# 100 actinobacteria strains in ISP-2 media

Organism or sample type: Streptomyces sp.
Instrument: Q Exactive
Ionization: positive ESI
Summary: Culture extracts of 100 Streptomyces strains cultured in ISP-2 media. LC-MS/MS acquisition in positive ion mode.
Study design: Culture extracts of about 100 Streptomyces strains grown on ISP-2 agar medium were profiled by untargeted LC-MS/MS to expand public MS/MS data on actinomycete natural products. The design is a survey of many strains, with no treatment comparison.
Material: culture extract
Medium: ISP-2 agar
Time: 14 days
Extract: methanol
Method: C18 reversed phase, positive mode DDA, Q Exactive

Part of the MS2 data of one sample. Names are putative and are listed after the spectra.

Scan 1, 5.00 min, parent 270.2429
124.112 55 C8H14N+
234.222 130 C16H28N+ loss of 2 H2O
235.206 154 C16H27O+ loss of H2O + NH3
252.232 991 C16H30NO+ loss of H2O
253.236 98
270.243 999 C16H32NO2+ precursor
Scan 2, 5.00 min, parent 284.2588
109.101 13
111.080 19
113.060 14
123.081 28 C8H11O+
124.112 47 C8H14N+
125.096 246 C8H13O+
179.107 13
248.238 76 C17H30N+ loss of 2 H2O
249.222 88 C17H29O+ loss of H2O + NH3
252.233 16
265.236 20
266.248 641 C17H32NO+ loss of H2O
267.252 62
284.259 999 C17H34NO2+ precursor
Scan 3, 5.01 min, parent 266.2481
124.112 654 C8H14N+
125.116 28
248.238 18
266.248 999 C17H32NO+ precursor
Scan 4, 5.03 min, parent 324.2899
109.101 29 C8H13+
110.097 18 C7H12N+
124.112 168 C8H14N+
125.116 8
154.123 12
288.269 18 C20H34N+ loss of 2 H2O
306.244 15
306.280 395 C20H36NO+ loss of H2O
307.283 52
324.290 999 C20H38NO2+ precursor
Scan 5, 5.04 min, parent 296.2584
109.101 10
122.060 17 C7H8NO+
122.097 42 C8H12N+
123.081 12
140.107 399 C8H14NO+
141.111 21
154.123 8
249.221 17 C17H29O+ loss of CH5NO
259.226 79
260.228 19
260.238 19 C18H30N+ loss of 2 H2O
277.236 49
278.249 87 C18H32NO+ loss of H2O
279.252 9
296.259 999 C18H34NO2+ precursor
Scan 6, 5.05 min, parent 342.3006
109.101 33 C8H13+
124.112 91 C8H14N+
135.117 9
165.164 10
183.175 19 C12H23O+
306.280 86 C20H36NO+ loss of 2 H2O
307.283 8
310.274 10
324.290 398 C20H38NO2+ loss of H2O
325.294 51
342.301 999 C20H40NO3+ precursor
Scan 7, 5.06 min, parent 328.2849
124.112 42 C8H14N+
154.123 22
177.164 14
274.253 13
292.264 108 C19H34NO+ loss of 2 H2O
309.299 26
310.275 602 C19H36NO2+ loss of H2O
311.278 72
328.285 999 C19H38NO3+ precursor
Scan 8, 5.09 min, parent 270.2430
124.112 62 C8H14N+
234.222 140 C16H28N+ loss of 2 H2O
235.206 165 C16H27O+ loss of H2O + NH3
252.233 999 C16H30NO+ loss of H2O
253.236 106
270.243 963 C16H32NO2+ precursor
Scan 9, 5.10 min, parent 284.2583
109.101 15
123.081 22
124.112 49 C8H14N+
125.096 73 C8H13O+
234.222 28
235.206 36 C16H27O+ loss of CH7NO
243.150 86
244.153 15
248.238 86 C17H30N+ loss of 2 H2O
249.222 89 C17H29O+ loss of H2O + NH3
252.233 224 C16H30NO+ loss of CH4O
266.248 703 C17H32NO+ loss of H2O
267.252 63
284.259 999 C17H34NO2+ precursor
Scan 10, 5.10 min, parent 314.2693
100.076 19 C5H10NO+
109.101 11
114.092 287 C6H12NO+
115.095 10
122.097 12
130.087 12
140.107 113 C8H14NO+
142.087 11
249.222 19 C17H29O+ loss of CH7NO2
278.248 78 C18H32NO+ loss of 2 H2O
279.252 7
295.247 9
296.259 311 C18H34NO2+ loss of H2O
297.262 32
314.269 999 C18H36NO3+ precursor
Scan 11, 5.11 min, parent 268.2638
110.096 6
250.253 228 C17H32N+ loss of H2O
251.257 21
268.264 999 C17H34NO+ precursor
Scan 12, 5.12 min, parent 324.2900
109.101 37 C8H13+
110.097 17 C7H12N+
123.081 13
124.112 159 C8H14N+
125.116 11
154.123 15
168.102 27 C9H14NO2+
183.175 10
288.233 10
288.269 18 C20H34N+ loss of 2 H2O
306.244 29
306.280 421 C20H36NO+ loss of H2O
307.283 45
324.290 999 C20H38NO2+ precursor
Scan 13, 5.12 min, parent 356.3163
109.101 11
124.112 37 C8H14N+
223.167 17
316.225 26
319.283 10
320.260 10
320.296 79 C21H38NO+ loss of 2 H2O
324.291 54 C20H38NO2+ loss of CH4O
337.294 21
338.270 40
338.306 485 C21H40NO2+ loss of H2O
339.309 63
356.317 999 C21H42NO3+ precursor
Scan 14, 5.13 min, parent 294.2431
120.081 60 C8H10N+
122.060 167 C7H8NO+
258.222 999 C18H28N+ loss of 2 H2O
259.225 114
276.233 549 C18H30NO+ loss of H2O
277.236 64
294.243 689 C18H32NO2+ precursor
Scan 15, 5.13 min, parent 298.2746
112.076 23
124.112 50 C8H14N+
125.096 77 C8H13O+
262.253 88 C18H32N+ loss of 2 H2O
263.237 148 C18H31O+ loss of H2O + NH3
266.248 44 C17H32NO+ loss of CH4O
280.264 999 C18H34NO+ loss of H2O
281.267 78
298.275 787 C18H36NO2+ precursor
Scan 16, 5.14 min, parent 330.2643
100.076 41 C5H10NO+
109.101 27
112.076 103 C6H10NO+
113.084 89
130.087 477 C6H12NO2+
140.071 32
156.102 21
158.081 36
276.233 45 C18H30NO+ loss of 3 H2O
294.243 258 C18H32NO2+ loss of 2 H2O
295.247 35
311.278 55
312.254 999 C18H34NO3+ loss of H2O
313.257 115
330.265 951 C18H36NO4+ precursor
Scan 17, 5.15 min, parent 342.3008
109.101 39 C8H13+
124.112 120 C8H14N+
135.117 9
165.164 12
183.175 27 C12H23O+
306.280 102 C20H36NO+ loss of 2 H2O
307.283 12
310.274 24 C19H36NO2+ loss of CH4O
323.278 14
324.290 426 C20H38NO2+ loss of H2O
325.294 55
342.301 999 C20H40NO3+ precursor
Scan 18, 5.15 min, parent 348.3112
100.076 239 C5H10NO+
101.060 196 C5H9O2+
109.065 71 C7H9O+
109.101 135 C8H13+
113.060 102 C6H9O2+
116.107 85 C6H14NO+
118.087 162 C5H12NO2+
121.101 135 C9H13+
123.117 106 C9H15+
126.092 169 C7H12NO+
135.117 161 C10H15+
142.123 81 C8H16NO+
149.107 117
149.133 78 C11H17+
160.133 94 C8H18NO2+
169.086 238
197.191 104
247.243 297 C18H31+
265.253 231 C18H33O+ loss of CH9NO3
266.248 216 C17H32NO+ loss of C2H10O3
276.269 114 C19H34N+ loss of H8O4
294.280 340 C19H36NO+ loss of 3 H2O
308.259 79
312.290 788 C19H38NO2+ loss of 2 H2O
330.210 81
330.301 926 C19H40NO3+ loss of H2O
331.304 100
348.311 999 C19H42NO4+ precursor
Scan 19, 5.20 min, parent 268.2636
110.096 5
250.253 210 C17H32N+ loss of H2O
251.257 20
268.264 999 C17H34NO+ precursor
Scan 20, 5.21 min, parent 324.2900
109.101 30 C8H13+
111.080 17
113.060 18
121.101 17
123.081 40 C8H11O+
124.112 96 C8H14N+
131.070 14
135.117 13
150.092 31 C9H12NO+
151.075 26 C9H11O2+
154.123 23
168.102 132 C9H14NO2+
239.162 17
246.222 18
266.248 33 C17H32NO+ loss of C3H6O
278.248 31 C18H32NO+ loss of C2H6O
280.264 14
288.232 25
288.269 18
289.217 21
306.243 169
306.280 652 C20H36NO+ loss of H2O
307.247 30
307.283 65
324.290 999 C20H38NO2+ precursor
Scan 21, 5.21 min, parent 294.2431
120.081 58 C8H10N+
122.060 164 C7H8NO+
258.222 999 C18H28N+ loss of 2 H2O
259.226 92
276.233 547 C18H30NO+ loss of H2O
277.236 59
294.243 666 C18H32NO2+ precursor
Scan 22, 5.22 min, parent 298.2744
262.254 16 C18H32N+ loss of 2 H2O
263.237 15 C18H31O+ loss of H2O + NH3
279.252 8
280.264 343 C18H34NO+ loss of H2O
281.267 31
298.275 999 C18H36NO2+ precursor

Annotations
1 (270.2429): Ion C16H32NO2+, likely [M+H]+ of C16H31NO2; structure open.
Chance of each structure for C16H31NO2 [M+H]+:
  CCCCCCCC1CC(O)CC2(CCCCN2)O1 (in silico): 0.12
  something else: 0.88
2 (284.2588): Ion C17H34NO2+, likely [M+H]+ of C17H33NO2; structure open.
Chance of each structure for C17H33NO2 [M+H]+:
  Streptoaminal-8n, CCCCCCCCC1CC(O)CC2(CCCCN2)O1: 0.10
  something else: 0.90
3 (266.2481): Ion formula C17H32NO+; adduct and structure open.
4 (324.2899): Ion formula C20H38NO2+; adduct and structure open.
5 (296.2584): Ion formula C18H34NO2+; adduct and structure open.
6 (342.3006): Ion formula C20H40NO3+; adduct and structure open.
7 (328.2849): Ion C19H38NO3+, likely [M+H]+ of C19H37NO3; structure open.
8 (270.2430): Ion C16H32NO2+, likely [M+H]+ of C16H31NO2; structure open.
Chance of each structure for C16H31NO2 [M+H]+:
  CCCCCCCC1CC(O)CC2(CCCCN2)O1 (in silico): 0.12
  something else: 0.88
9 (284.2583): Ion C17H34NO2+, likely [M+H]+ of C17H33NO2; structure open.
Chance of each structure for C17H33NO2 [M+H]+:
  Streptoaminal-8n, CCCCCCCCC1CC(O)CC2(CCCCN2)O1: 0.10
  something else: 0.90
10 (314.2693): Ion C18H36NO3+, likely [M+H]+ of C18H35NO3; structure open.
11 (268.2638): Ion formula C17H34NO+; adduct and structure open.
Chance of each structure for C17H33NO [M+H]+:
  3-hydroxyheptadecanenitrile, CCCCCCCCCCCCCCC(O)CC#N: 0.05
  CCCC1CCC2CCC(CCCCCC(C)O)N12: 0.05
  1-decyl-2,3,5,6,7,8-hexahydropyrrolizin-1-ol, CCCCCCCCCCC1(O)CCN2CCCC21: 0.03
  something else: 0.87
12 (324.2900): Ion formula C20H38NO2+; adduct and structure open.
13 (356.3163): Ion C21H42NO3+, likely [M+H]+ of C21H41NO3; structure open.
14 (294.2431): Ion formula C18H32NO2+; adduct and structure open.
15 (298.2746): Ion formula C18H36NO2+; adduct and structure open.
16 (330.2643): Ion C18H36NO4+, likely [M+H]+ of C18H35NO4; structure open.
17 (342.3008): Ion C20H40NO3+, likely [M+H]+ of C20H39NO3; structure open.
18 (348.3112): Ion C19H42NO4+, likely [M+H]+ of C19H41NO4; structure open.
19 (268.2636): Ion formula C17H34NO+; adduct and structure open.
Chance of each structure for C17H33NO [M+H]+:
  3-hydroxyheptadecanenitrile, CCCCCCCCCCCCCCC(O)CC#N: 0.05
  CCCC1CCC2CCC(CCCCCC(C)O)N12: 0.05
  something else: 0.90
20 (324.2900): Ion formula C20H38NO2+; adduct and structure open.
21 (294.2431): Ion formula C18H32NO2+; adduct and structure open.
22 (298.2744): Ion formula C18H36NO2+; adduct and structure open.
